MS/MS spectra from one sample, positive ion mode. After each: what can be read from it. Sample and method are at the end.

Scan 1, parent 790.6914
93.0697 80 C7H9+
95.0854 242 C7H11+
97.1011 53 C7H13+
107.0856 67 C8H11+
109.1012 194 C8H13+
121.1013 121 C9H13+
123.1169 85 C9H15+
133.1015 44 C10H13+
135.1171 99 C10H15+
149.1327 55 C11H17+
161.1327 40 C12H17+
163.1483 86 C12H19+
183.1745 137 C12H23O+
211.2060 40
239.2372 86 C16H31O+
243.2111 65 C18H27+
257.2115 79 C15H29O3+
261.2215 178 C18H29O+
313.2740 86 C19H37O3+
317.2481 41 C21H33O2+
491.4104 69 C31H55O4+
493.4259 97 C31H57O4+
495.4417 999 C31H59O4+
517.4257 633 C33H57O4+
519.4426 61 C33H59O4+
545.4572 193 C35H61O4+
573.4886 587 C37H65O4+
575.5048 59 C37H67O4+
Assignment: [M+NH4]+ of TG 46:3, C49H88O6 (rule-based lipid annotation). Only the total of carbons and double bonds is known. Retention time: 26.2 min.

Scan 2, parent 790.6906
93.0697 43 C7H9+
95.0854 252 C7H11+
97.1011 67 C7H13+
107.0856 43 C8H11+
109.1012 186 C8H13+
121.1013 124 C9H13+
123.1170 117 C9H15+
135.1171 107 C10H15+
137.1327 68 C10H17+
149.1327 64 C11H17+
163.1484 47 C12H19+
183.1746 132 C12H23O+
219.2112 48 C16H27+
237.2218 140 C16H29O+
245.2269 46 C18H29+
257.2117 43 C15H29O3+
263.2374 158 C18H31O+
491.4103 153 C31H55O4+
493.4258 999 C31H57O4+
494.4294 261
519.4414 748 C33H59O4+
520.4445 209
545.4576 84 C35H61O4+
547.4728 117 C35H63O4+
573.4886 666 C37H65O4+
574.4918 215
601.5203 108 C39H69O4+
602.5239 42
Assignment: Level 3: TG 46:3 | C49H88O6 | [M+NH4]+. Sum composition; the individual chains are not resolved. Retention time: 26.0 min.

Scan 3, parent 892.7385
91.0539 391 C7H7+
93.0696 428 C7H9+
95.0853 666 C7H11+
105.0698 327 C8H9+
107.0855 362 C8H11+
109.1010 387 C8H13+
117.0698 266 C9H9+
119.0854 465 C9H11+
121.1011 593 C9H13+
123.1169 284 C9H15+
131.0855 385 C10H11+
133.1012 402 C10H13+
135.1169 426 C10H15+
145.1013 280 C11H13+
147.1168 248 C11H15+
159.1169 253 C12H15+
161.1325 275 C12H17+
163.1481 288 C12H19+
201.1641 257 C15H21+
203.1797 260 C15H23+
311.2584 487 C19H35O3+
317.2087 432
337.2743 362 C21H37O3+
571.4728 540 C37H63O4+
573.4879 999 C37H65O4+
595.4729 356 C39H63O4+
597.4878 486 C39H65O4+
621.4882 328 C41H65O4+
Assignment: Level 3: TG 54:8 | C57H94O6 | [M+NH4]+. Only the total of carbons and double bonds is known. Retention time: 26.2 min.

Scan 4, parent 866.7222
91.0540 340 C7H7+
93.0697 351 C7H9+
95.0854 719 C7H11+
105.0699 298 C8H9+
107.0855 294 C8H11+
109.1012 488 C8H13+
117.0700 256 C9H9+
119.0857 389 C9H11+
121.1012 435 C9H13+
123.1169 287 C9H15+
131.0857 349 C10H11+
133.1014 337 C10H13+
135.1169 276 C10H15+
145.1013 246 C11H13+
147.1170 216 C11H15+
159.1170 214 C12H15+
161.1327 245 C12H17+
201.1641 247 C15H21+
285.2422 382 C17H33O3+
317.2090 587
337.2744 278 C21H37O3+
519.4410 428 C33H59O4+
521.4580 257 C33H61O4+
545.4576 322 C35H61O4+
547.4727 999 C35H63O4+
569.4576 378 C37H61O4+
571.4730 285 C37H63O4+
621.4873 224 C41H65O4+
Assignment: Level 3: TG 52:7 | C55H92O6 | [M+NH4]+. Sum composition; the individual chains are not resolved. Retention time: 26.1 min.

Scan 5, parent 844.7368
93.0696 40 C7H9+
95.0853 179 C7H11+
97.1010 59 C7H13+
107.0854 43 C8H11+
109.1011 120 C8H13+
111.1168 38
121.1012 127 C9H13+
123.1168 105 C9H15+
135.1170 126 C10H15+
137.1326 60 C10H17+
149.1325 66 C11H17+
161.1324 33
163.1481 41 C12H19+
211.2055 31
219.2109 44 C16H27+
237.2215 111 C16H29O+
245.2265 57 C18H29+
263.2371 142 C18H31O+
311.2585 43 C19H35O3+
337.2735 36
545.4568 149 C35H61O4+
547.4722 999 C35H63O4+
573.4881 761 C37H65O4+
599.5035 208 C39H67O4+
601.5197 128 C39H69O4+
Assignment: [M+NH4]+ of TG 50:4, C53H94O6 (rule-based lipid annotation). Sum composition; the individual chains are not resolved. Retention time: 26.6 min.

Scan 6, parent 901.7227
95.0853 14 C7H11+
109.1011 9 C8H13+
121.1011 9 C9H13+
135.1169 7 C10H15+
263.2371 14 C18H31O+
265.2534 7
301.2124 6
303.2296 10 C18H32NaO2+
597.4883 44 C39H65O4+
599.5037 131
601.5197 54 C39H69O4+
619.4704 71
621.4862 181
622.4938 6
623.5021 61
901.7253 999 C57H98NaO6+ (precursor)
Assignment: C57H98NaO6+; most likely C57H98O6 as [M+Na]+. No structure assigned. Likely class: Glycerolipids. Retention time: 26.8 min.

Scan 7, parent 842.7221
91.0541 63 C7H7+
93.0697 143 C7H9+
95.0854 275 C7H11+
97.1010 55 C7H13+
105.0698 53 C8H9+
107.0855 131 C8H11+
109.1011 196 C8H13+
119.0856 71 C9H11+
121.1012 194 C9H13+
123.1169 136 C9H15+
133.1013 76 C10H13+
135.1170 147 C10H15+
137.1326 65 C10H17+
147.1170 71 C11H15+
149.1326 108 C11H17+
161.1327 87 C12H17+
163.1483 140 C12H19+
211.2059 93 C14H27O+
243.2109 113 C18H27+
261.2216 151 C18H29O+
263.2372 145 C18H31O+
285.2430 118 C17H33O3+
337.2744 108 C21H37O3+
545.4571 641 C35H61O4+
547.4725 999 C35H63O4+
571.4731 159 C37H63O4+
597.4882 534 C39H65O4+
599.5045 63 C39H67O4+
Assignment: Level 3: TG 50:5 | C53H92O6 | [M+NH4]+. Sum composition; the individual chains are not resolved. Retention time: 26.3 min.

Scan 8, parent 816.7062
91.0540 125 C7H7+
93.0697 79 C7H9+
95.0854 315 C7H11+
105.0699 119 C8H9+
109.1011 217 C8H13+
119.0856 143 C9H11+
121.1012 125 C9H13+
123.1169 117 C9H15+
133.1013 145 C10H13+
135.1169 86 C10H15+
147.1170 97 C11H15+
161.1326 86 C12H17+
183.1744 110 C12H23O+
203.1797 227 C15H23+
239.2369 98 C16H31O+
257.2113 198 C15H29O3+
269.2266 122 C20H29+
285.2427 113 C17H33O3+
287.2369 92 C20H31O+
313.2739 234 C19H37O3+
495.4416 999 C31H59O4+
519.4415 175 C33H59O4+
521.4574 135 C33H61O4+
523.4724 166 C33H63O4+
543.4415 290 C35H59O4+
549.4880 119 C35H65O4+
571.4736 161 C37H63O4+
599.5042 234 C39H67O4+
Assignment: Level 3: TG 48:4 | C51H90O6 | [M+NH4]+. Only the total of carbons and double bonds is known. Retention time: 26.4 min.

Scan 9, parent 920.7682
91.0539 515 C7H7+
93.0697 469 C7H9+
95.0853 705 C7H11+
105.0698 362 C8H9+
107.0854 407 C8H11+
109.1011 450 C8H13+
117.0699 291 C9H9+
119.0856 523 C9H11+
121.1012 618 C9H13+
123.1169 271 C9H15+
131.0855 436 C10H11+
133.1013 470 C10H13+
135.1169 433 C10H15+
145.1013 361 C11H13+
147.1170 272 C11H15+
149.1327 257 C11H17+
161.1326 256 C12H17+
163.1482 261 C12H19+
201.1639 290 C15H21+
203.1797 355 C15H23+
337.2742 493 C21H37O3+
339.2897 549 C21H39O3+
573.4883 406 C37H65O4+
599.5038 999 C39H67O4+
601.5198 823 C39H69O4+
621.4897 261 C41H65O4+
623.5048 474 C41H67O4+
625.5197 460 C41H69O4+
Assignment: [M+NH4]+ of TG 56:8, C59H98O6 (rule-based lipid annotation). Only the total of carbons and double bonds is known. Retention time: 26.7 min.

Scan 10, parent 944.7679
91.0540 438 C7H7+
93.0697 332 C7H9+
95.0854 520 C7H11+
105.0699 329 C8H9+
107.0855 272 C8H11+
109.1012 339 C8H13+
117.0699 208 C9H9+
119.0856 383 C9H11+
121.1013 353 C9H13+
123.1169 212 C9H15+
131.0856 289 C10H11+
133.1014 411 C10H13+
135.1170 256 C10H15+
145.1013 210 C11H13+
147.1169 234 C11H15+
149.1326 139 C11H17+
157.1014 129 C12H13+
159.1171 140 C12H15+
161.1326 226 C12H17+
163.1483 132 C12H19+
171.1168 155 C13H15+
175.1482 189 C13H19+
203.1797 346 C15H23+
263.2372 269 C18H31O+
337.2743 475 C21H37O3+
599.5040 999 C39H67O4+
623.5046 364 C41H67O4+
647.5041 487 C43H67O4+
Assignment: Level 3: TG 58:10 | C61H98O6 | [M+NH4]+. Retention time: 26.4 min.

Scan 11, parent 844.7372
93.0696 113 C7H9+
95.0853 337 C7H11+
97.1010 98 C7H13+
107.0855 107 C8H11+
109.1011 210 C8H13+
121.1012 220 C9H13+
123.1169 171 C9H15+
133.1013 74 C10H13+
135.1170 172 C10H15+
137.1325 89 C10H17+
147.1171 67 C11H15+
149.1325 96 C11H17+
161.1325 77 C12H17+
163.1482 134 C12H19+
211.2057 111 C14H27O+
237.2217 74 C16H29O+
243.2108 79 C18H27+
261.2212 142 C18H29O+
263.2368 145 C18H31O+
265.2527 80 C18H33O+
285.2428 87 C17H33O3+
545.4573 313 C35H61O4+
547.4723 999 C35H63O4+
549.4877 845 C35H65O4+
571.4733 295 C37H63O4+
573.4882 356 C37H65O4+
575.5040 101 C37H67O4+
599.5038 647 C39H67O4+
Assignment: Lipid: TG 50:4 (C53H94O6, [M+NH4]+). Retention time: 26.8 min.

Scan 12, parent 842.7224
91.0540 195 C7H7+
93.0697 153 C7H9+
95.0854 450 C7H11+
105.0699 161 C8H9+
107.0856 135 C8H11+
109.1012 330 C8H13+
119.0856 190 C9H11+
121.1012 307 C9H13+
123.1170 155 C9H15+
131.0856 153 C10H11+
133.1013 209 C10H13+
135.1170 207 C10H15+
147.1169 119 C11H15+
149.1327 123 C11H17+
161.1326 147 C12H17+
203.1796 241 C15H23+
257.2113 123 C15H29O3+
269.2270 129 C20H29+
339.2897 190 C21H39O3+
521.4572 999 C33H61O4+
543.4419 178 C35H59O4+
545.4565 162 C35H61O4+
547.4730 147 C35H63O4+
549.4887 221 C35H65O4+
569.4580 216 C37H61O4+
571.4739 144 C37H63O4+
575.5042 263 C37H67O4+
625.5187 120 C41H69O4+
Assignment: Level 3: TG 50:5 | C53H92O6 | [M+NH4]+. Sum composition; the individual chains are not resolved. Retention time: 26.5 min.

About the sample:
Species: Homo sapiens
MS platform: LTQ Velos ETD
Sample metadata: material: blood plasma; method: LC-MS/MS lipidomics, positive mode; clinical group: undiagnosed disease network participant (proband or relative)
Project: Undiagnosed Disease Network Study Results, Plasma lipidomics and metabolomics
